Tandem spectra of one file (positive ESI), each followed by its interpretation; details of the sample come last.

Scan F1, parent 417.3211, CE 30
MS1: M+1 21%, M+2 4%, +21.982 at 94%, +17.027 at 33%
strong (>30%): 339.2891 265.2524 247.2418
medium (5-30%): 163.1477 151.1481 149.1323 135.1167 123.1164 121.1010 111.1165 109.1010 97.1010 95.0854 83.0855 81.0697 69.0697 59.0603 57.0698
Likely formula C23H44O6 ([M+H]+, ion C23H45O6+). Eluted at 3.4 min.
Peak assignments: 57.0698: C4H9+; 69.0697: C5H9+; 81.0697: C6H9+; 83.0855: C6H11+; 95.0854: C7H11+; 97.1010: C7H13+; 109.1010: C8H13+; 111.1165: C8H15+; 121.1010: C9H13+; 123.1164: C9H15+; 135.1167: C10H15+; 149.1323: C11H17+; 151.1481: C11H19+; 163.1477: C12H19+; 265.2524: C18H33O+ (loss of C5H12O5); 339.2891: C21H39O3+ (loss of C2H6O3)

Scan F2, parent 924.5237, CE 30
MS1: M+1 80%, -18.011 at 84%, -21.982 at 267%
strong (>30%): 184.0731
No annotation. Eluted at 3.4 min.

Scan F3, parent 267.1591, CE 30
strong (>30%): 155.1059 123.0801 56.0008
Ion formula C15H23O4+; adduct and structure open. Eluted at 3.1 min.
Peak assignments: 123.0801: C8H11O+ (loss of C7H12O3); 155.1059: C9H15O2+ (loss of C6H8O2)

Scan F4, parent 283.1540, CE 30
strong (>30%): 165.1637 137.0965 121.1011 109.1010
Ion formula C15H23O5+; adduct and structure open. Eluted at 2.3 min.
Peak assignments: 109.1010: C8H13+ (loss of C7H10O5); 121.1011: C9H13+ (loss of C6H10O5); 137.0965: C9H13O+ (loss of C6H10O4); 165.1637: C12H21+ (loss of C3H2O5)

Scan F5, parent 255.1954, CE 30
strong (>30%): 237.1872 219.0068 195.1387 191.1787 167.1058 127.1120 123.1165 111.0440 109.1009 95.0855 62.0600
Ion formula C15H27O3+; adduct and structure open. Eluted at 1.8 min.
Peak assignments: 95.0855: C7H11+ (loss of C8H16O3); 109.1009: C8H13+ (loss of C7H14O3); 111.0440: C6H7O2+ (loss of C9H20O); 123.1165: C9H15+ (loss of C6H12O3); 127.1120: C8H15O+ (loss of C7H12O2); 167.1058: C10H15O2+ (loss of C5H12O); 191.1787: C14H23+ (loss of CH2O2 + H2O)

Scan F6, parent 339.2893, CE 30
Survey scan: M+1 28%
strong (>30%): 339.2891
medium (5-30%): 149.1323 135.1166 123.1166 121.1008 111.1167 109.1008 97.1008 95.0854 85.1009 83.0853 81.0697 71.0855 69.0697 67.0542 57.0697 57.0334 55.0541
Ion formula C21H39O3+; adduct and structure open. Class: Glycerolipids. Eluted at 3.2 min.
Peak assignments: 55.0541: C4H7+; 57.0334: C3H5O+; 57.0697: C4H9+; 67.0542: C5H7+; 69.0697: C5H9+; 71.0855: C5H11+; 81.0697: C6H9+; 83.0853: C6H11+; 85.1009: C6H13+; 95.0854: C7H11+; 97.1008: C7H13+; 109.1008: C8H13+; 111.1167: C8H15+; 121.1008: C9H13+; 123.1166: C9H15+; 135.1166: C10H15+; 149.1323: C11H17+ (loss of C10H22O3); 339.2891: precursor

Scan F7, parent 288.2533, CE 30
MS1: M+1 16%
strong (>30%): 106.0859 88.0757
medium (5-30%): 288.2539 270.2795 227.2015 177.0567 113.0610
Lauryl diethanolamide, CCCCCCCCCCCC(=O)N(CCO)CCO or a close isomer (C16H33NO3, [M+H]+). Class: Fatty Acyls. Eluted at 3.6 min.
Peak assignments: 88.0757: C4H10NO+; 106.0859: C4H12NO2+ (loss of C12H22O); 288.2539: precursor
Chance of each structure for C16H33NO3 [M+H]+: Lauryl diethanolamide, CCCCCCCCCCCC(=O)N(CCO)CCO (0.16); not listed (0.84)

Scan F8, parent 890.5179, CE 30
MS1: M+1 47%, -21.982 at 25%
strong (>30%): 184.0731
Not annotated. Eluted at 2.5 min.

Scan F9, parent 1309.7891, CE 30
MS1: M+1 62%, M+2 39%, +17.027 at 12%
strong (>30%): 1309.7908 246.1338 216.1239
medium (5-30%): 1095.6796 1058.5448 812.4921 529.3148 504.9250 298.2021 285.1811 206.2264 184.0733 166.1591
Unassigned. Eluted at 3.6 min.

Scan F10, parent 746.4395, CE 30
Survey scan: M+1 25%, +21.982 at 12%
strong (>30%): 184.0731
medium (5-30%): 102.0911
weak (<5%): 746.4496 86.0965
No annotation. Eluted at 3.1 min.

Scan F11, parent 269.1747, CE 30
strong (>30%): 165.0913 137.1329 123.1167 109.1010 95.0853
Ion formula C15H25O4+; adduct and structure open. Eluted at 2.3 min.
Peak assignments: 95.0853: C7H11+ (loss of C8H14O4); 109.1010: C8H13+ (loss of C7H12O4); 123.1167: C9H15+ (loss of C6H10O4); 137.1329: C10H17+ (loss of C5H8O4); 165.0913: C10H13O2+ (loss of C5H12O2)

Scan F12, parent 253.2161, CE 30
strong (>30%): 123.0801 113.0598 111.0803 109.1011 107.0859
Ion formula C16H29O2+; adduct and structure open. Eluted at 1.9 min.
Peak assignments: 107.0859: C8H11+ (loss of C8H18O2); 109.1011: C8H13+ (loss of C8H16O2); 111.0803: C7H11O+ (loss of C9H18O); 113.0598: C6H9O2+ (loss of C10H20); 123.0801: C8H11O+ (loss of C8H18O)

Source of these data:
Organism: Caenorhabditis elegans
Mass spectrometer: Thermo Orbitrap ID-X Tribrid
Sample metadata: time: day 1 adult; medium: NGM plates with OP50, 51 mM NaCl; genotype: osm-8(dr170) ptr-23(dr180) double mutant; method: positive mode lipidomics, C18; material: whole worms (day 1 adults); chromatography: Reversed phase; Thermo Accucore Vanquish C18+ UHPLC (100 x 2.1mm, 1.5um)
Project: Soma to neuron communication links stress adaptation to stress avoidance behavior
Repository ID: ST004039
